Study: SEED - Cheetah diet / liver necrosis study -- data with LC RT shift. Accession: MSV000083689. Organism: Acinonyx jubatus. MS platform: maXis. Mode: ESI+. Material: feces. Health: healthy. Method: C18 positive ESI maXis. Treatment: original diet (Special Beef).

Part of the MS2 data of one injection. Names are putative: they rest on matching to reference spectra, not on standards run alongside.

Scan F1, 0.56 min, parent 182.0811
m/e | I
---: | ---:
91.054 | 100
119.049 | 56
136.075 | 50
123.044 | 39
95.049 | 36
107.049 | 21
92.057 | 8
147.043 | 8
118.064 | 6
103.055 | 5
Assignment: Neutral formula C9H11NO3 ([M+H]+); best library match Tyrosine, SMILES C(c1ccc(O)cc1)C(N)C(=O)O. Class: Carboxylic acids and derivatives.

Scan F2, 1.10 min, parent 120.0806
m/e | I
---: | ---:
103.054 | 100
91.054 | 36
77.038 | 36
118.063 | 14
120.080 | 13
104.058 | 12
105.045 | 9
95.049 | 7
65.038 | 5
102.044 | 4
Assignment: The ion is C8H10N+.

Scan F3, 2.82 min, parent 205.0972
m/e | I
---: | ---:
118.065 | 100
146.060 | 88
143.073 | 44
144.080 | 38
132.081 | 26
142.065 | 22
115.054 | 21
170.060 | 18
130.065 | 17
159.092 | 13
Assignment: [M+H]+, C11H12N2O2, NC(Cc1c[nH]c2ccccc12)C(=O)O, Tryptophan [level 2]. (Indoles and derivatives)

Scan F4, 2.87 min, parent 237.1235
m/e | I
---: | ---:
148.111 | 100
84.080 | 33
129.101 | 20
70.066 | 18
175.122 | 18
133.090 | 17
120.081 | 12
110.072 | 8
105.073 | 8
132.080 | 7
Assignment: The ion is C12H17N2O3+.

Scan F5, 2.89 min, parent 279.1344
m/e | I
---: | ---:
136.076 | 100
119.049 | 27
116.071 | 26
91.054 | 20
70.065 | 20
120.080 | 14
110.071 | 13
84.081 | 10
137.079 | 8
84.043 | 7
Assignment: [M+H]+ of C14H18N2O4: tyrosyl-proline, NC(Cc1ccc(O)cc1)C(=O)N1CCCC1C(=O)O, or an isomer much like it.
Candidates for C14H18N2O4 [M+H]+, with the chance of each: tyrosyl-proline, NC(Cc1ccc(O)cc1)C(=O)N1CCCC1C(=O)O (0.92); other (0.08)

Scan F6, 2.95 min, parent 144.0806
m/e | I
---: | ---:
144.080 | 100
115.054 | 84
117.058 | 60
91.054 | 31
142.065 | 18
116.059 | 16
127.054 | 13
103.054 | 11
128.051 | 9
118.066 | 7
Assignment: The ion is C10H10N+. Likely class: Indoles and derivatives.

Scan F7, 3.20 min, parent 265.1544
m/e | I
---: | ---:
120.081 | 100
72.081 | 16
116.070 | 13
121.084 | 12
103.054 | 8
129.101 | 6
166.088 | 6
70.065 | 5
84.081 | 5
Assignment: Likely formula C14H20N2O3 ([M+H]+, ion C14H21N2O3+).

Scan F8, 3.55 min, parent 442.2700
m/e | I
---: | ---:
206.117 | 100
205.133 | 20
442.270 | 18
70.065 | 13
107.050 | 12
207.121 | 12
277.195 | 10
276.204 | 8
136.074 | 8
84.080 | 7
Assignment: Likely formula C25H35N3O4 ([M+H]+, ion C25H36N3O4+). Likely class: Phenols.
Candidates for C25H35N3O4 [M+H]+, with the chance of each: O=C(CCc1ccc(O)cc1)NCCCCNCCCNC(=O)CCc1ccc(O)cc1 (in silico) (0.09); NCCCCN(CCCNC(=O)CCc1ccc(O)cc1)C(=O)CCc1ccc(O)cc1 (in silico) (0.08); other (0.83)

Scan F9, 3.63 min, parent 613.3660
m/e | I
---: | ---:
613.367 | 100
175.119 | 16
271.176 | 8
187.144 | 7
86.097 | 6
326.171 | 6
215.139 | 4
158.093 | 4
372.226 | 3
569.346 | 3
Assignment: Likely formula C27H48N8O8 ([M+H]+, ion C27H49N8O8+).

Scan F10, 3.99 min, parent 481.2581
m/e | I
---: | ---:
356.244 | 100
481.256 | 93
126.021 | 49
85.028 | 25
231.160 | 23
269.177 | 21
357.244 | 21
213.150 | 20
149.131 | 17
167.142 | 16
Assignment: Likely formula C21H40N2O8S ([M+H]+, ion C21H41N2O8S+). Likely class: Fatty Acyls.
Candidates for C21H40N2O8S [M+H]+, with the chance of each: C[N+](C)(C)CC(CC(=O)[O-])OC(=O)CCCCCCCCCCC(=O)NCCS(=O)(=O)O (in silico) (0.22); other (0.78)

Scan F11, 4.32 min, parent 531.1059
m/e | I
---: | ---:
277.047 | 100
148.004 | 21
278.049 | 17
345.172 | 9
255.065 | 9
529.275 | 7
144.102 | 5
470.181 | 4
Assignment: The ion is C30H20NaO8+.

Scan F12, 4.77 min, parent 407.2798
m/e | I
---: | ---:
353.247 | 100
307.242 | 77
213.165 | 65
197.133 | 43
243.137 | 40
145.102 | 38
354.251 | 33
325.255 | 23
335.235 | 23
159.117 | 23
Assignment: 3-alpha-7-beta-12-keto, C24H38O5, [M+H]+, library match (level 2). SMILES CC(CCC(=O)O)C1CCC2C3C(O)CC4CC(O)CCC4(C)C3CC(=O)C12C

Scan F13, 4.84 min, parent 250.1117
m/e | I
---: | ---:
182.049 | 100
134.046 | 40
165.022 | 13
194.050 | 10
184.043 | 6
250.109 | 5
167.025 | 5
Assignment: Likely formula C11H15N5S ([M+H]+, ion C11H16N5S+). Likely class: Imidazopyrimidines.
Candidates for C11H15N5S [M+H]+, with the chance of each: N-(3-methylbut-2-enyl)-2-methylsulfanyl-7H-purin-6-amine, CSc1nc(NCC=C(C)C)c2[nH]cnc2n1 (0.34); other (0.66)

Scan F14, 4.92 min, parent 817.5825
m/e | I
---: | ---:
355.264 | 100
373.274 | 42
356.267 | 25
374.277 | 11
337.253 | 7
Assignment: The ion is C48H81O10+. Likely class: Steroids and steroid derivatives.
Candidates for C24H40O5 [2M+H]+, with the chance of each: cholic acid, CC(CCC(=O)O)C1CCC2C3C(O)CC4CC(O)CCC4(C)C3CC(O)C12C (0.30); other (0.70)

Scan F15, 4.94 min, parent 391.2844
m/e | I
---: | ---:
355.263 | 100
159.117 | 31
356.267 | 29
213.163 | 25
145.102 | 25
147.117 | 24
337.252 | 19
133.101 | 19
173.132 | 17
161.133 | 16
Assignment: C24H40O5, seen as [M+H-H2O]+. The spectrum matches cholic acid, CC(CCC(=O)O)C1CCC2C3C(O)CC4CC(O)CCC4(C)C3CC(O)C12C (MSI level 2). Alternative with the same formula: 3a,4b,7a-trihydroxy-5b-cholanoic acid (CC(CCC(=O)O)C1CCC2C3C(O)CC4C(O)C(O)CCC4(C)C3CCC12C). Compound class: Steroids and steroid derivatives.

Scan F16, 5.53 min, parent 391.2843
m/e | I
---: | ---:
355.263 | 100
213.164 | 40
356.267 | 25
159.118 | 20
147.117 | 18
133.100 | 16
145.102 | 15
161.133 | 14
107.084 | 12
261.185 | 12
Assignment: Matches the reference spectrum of cholic acid. Formula C24H40O5, ion [M+H-H2O]+, structure CC(CCC(=O)O)C1CCC2C3C(O)CC4CC(O)CCC4(C)C3CC(O)C12C. The spectrum does not separate it from CC(CCC(=O)O)C1CCC2(O)C3C(O)CC4CC(O)CCC4(C)C3CCC12C.

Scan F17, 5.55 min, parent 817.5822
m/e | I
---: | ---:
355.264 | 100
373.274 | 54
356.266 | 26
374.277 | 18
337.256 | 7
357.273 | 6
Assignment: The ion is C48H81O10+. Likely class: Steroids and steroid derivatives.
Candidates for C24H40O5 [2M+H]+, with the chance of each: cholic acid, CC(CCC(=O)O)C1CCC2C3C(O)CC4CC(O)CCC4(C)C3CC(O)C12C (0.30); other (0.70)

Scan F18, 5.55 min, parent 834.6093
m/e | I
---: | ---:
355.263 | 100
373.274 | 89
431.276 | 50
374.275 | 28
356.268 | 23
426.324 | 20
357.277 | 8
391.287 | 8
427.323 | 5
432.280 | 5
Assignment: The ion is C48H84NO10+. Likely class: Steroids and steroid derivatives.

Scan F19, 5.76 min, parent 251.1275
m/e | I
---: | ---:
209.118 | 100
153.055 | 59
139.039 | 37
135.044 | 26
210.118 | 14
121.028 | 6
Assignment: Likely formula C14H18O4 ([M+H]+, ion C14H19O4+).

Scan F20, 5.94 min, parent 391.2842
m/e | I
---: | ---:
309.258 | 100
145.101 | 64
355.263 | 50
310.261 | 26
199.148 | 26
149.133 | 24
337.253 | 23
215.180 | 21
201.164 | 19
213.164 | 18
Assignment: [M+H]+ of 12-Ketolithocholic acid (C24H38O4); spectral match. CC(CCC(=O)O)C1CCC2C3CCC4CC(O)CCC4(C)C3CC(=O)C12C

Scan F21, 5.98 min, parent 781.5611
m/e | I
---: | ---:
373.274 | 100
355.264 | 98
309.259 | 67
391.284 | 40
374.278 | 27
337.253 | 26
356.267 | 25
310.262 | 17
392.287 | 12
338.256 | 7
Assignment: The ion is C48H77O8+. Likely class: Steroids and steroid derivatives.

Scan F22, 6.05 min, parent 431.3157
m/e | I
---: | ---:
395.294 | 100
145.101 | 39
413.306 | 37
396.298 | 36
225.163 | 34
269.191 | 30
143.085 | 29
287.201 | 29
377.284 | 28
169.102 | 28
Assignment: The ion is C27H43O4+. Likely class: Steroids and steroid derivatives.

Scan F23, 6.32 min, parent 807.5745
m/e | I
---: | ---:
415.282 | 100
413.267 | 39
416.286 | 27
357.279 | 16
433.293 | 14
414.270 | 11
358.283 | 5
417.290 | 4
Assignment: The ion is C48H80NaO8+. Likely class: Steroids and steroid derivatives.

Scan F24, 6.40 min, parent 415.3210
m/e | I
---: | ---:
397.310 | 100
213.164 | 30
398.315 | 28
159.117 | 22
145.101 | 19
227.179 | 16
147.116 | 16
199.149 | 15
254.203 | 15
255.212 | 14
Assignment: The ion is C27H43O3+. Likely class: Steroids and steroid derivatives.

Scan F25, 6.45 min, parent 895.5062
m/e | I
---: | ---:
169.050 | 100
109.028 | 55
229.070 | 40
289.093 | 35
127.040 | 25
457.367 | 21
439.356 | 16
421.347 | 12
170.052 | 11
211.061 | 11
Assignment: The ion is C47H75O16+.

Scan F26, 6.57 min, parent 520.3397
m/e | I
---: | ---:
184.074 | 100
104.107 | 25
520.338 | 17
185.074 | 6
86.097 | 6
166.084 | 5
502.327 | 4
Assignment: lysophosphatidylcholine; LPC 18:2; C26H50NO7P; [M+H]+.

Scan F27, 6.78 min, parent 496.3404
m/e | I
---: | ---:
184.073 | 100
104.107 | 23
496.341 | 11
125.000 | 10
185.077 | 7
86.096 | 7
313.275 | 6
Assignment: [M+H]+ of LPC 16:0, C24H50NO7P (rule-based lipid annotation).

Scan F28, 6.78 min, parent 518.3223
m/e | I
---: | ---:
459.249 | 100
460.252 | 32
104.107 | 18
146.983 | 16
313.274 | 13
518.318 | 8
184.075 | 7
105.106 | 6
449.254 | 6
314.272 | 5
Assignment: Lipid LPC 16:0 (C24H50NO7P, [M+Na]+); chains and positions are not fixed.

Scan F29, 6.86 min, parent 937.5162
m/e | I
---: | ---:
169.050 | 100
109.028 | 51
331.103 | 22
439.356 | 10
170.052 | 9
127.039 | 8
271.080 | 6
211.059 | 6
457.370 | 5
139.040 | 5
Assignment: The ion is C49H77O17+.

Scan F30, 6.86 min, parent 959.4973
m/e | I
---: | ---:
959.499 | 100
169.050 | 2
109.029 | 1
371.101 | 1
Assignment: Likely formula C49H76O17 ([M+Na]+, ion C49H76NaO17+). Another ion of the same compound would help confirm this.

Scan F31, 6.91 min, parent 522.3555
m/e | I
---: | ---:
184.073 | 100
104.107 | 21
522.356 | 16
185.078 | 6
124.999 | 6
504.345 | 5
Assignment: [M+H]+ of LPC 18:1, C26H52NO7P (rule-based lipid annotation).

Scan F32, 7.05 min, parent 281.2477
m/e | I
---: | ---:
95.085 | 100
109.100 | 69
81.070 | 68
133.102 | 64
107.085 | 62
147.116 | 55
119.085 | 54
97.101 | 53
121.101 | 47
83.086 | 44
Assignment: The ion is C18H33O2+. Likely class: Fatty Acyls.

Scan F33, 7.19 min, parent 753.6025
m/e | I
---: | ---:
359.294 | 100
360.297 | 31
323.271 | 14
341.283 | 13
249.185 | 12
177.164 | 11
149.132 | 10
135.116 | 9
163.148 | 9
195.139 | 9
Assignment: The ion is C48H81O6+.

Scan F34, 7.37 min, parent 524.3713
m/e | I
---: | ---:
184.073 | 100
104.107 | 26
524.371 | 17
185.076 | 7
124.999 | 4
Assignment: Level 3: LPC 18:0 | C26H54NO7P | [M+H]+.

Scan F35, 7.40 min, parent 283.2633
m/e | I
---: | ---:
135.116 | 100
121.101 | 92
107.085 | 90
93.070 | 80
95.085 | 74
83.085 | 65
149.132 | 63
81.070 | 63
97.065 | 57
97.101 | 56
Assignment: The ion is C18H35O2+. Likely class: Fatty Acyls.

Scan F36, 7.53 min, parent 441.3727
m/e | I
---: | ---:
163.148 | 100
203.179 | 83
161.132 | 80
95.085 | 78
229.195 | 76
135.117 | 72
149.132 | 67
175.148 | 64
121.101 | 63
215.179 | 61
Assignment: [M+H]+ of Soyaspongenol C (C30H48O2); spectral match. CC1(C)C=CC2(C)CCC3(C)C(=CCC4C5(C)CCC(O)C(C)(CO)C5CCC43C)C2C1. (Prenol lipids)

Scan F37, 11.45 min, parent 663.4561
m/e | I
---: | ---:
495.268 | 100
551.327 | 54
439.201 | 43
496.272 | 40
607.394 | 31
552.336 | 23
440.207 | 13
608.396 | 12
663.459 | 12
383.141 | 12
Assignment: [M+H]+ of Tris(2,4-di-tert-butylphenyl)phosphate (C42H63O4P); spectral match. C(C)(C)(C)c1ccc(OP(=O)(Oc2ccc(C(C)(C)C)cc2C(C)(C)C)Oc2ccc(C(C)(C)C)cc2C(C)(C)C)c(C(C)(C)C)c1. Class: Organic acids and derivatives / Organic phosphoric acids and derivatives.

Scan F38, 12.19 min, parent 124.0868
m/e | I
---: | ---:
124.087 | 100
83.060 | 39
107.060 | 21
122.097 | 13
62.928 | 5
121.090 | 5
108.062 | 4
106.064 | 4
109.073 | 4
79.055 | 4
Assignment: The ion is C6H10N3+. Possibly formed in the source.

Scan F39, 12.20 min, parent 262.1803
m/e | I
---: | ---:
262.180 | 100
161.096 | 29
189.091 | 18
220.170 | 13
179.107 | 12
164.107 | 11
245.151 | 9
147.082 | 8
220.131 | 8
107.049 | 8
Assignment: The ion is C16H24NO2+.

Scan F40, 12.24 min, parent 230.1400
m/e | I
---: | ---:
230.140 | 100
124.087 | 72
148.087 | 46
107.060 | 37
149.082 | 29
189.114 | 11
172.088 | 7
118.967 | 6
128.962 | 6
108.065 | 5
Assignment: The ion is C12H16N5+. Likely class: Diazines.
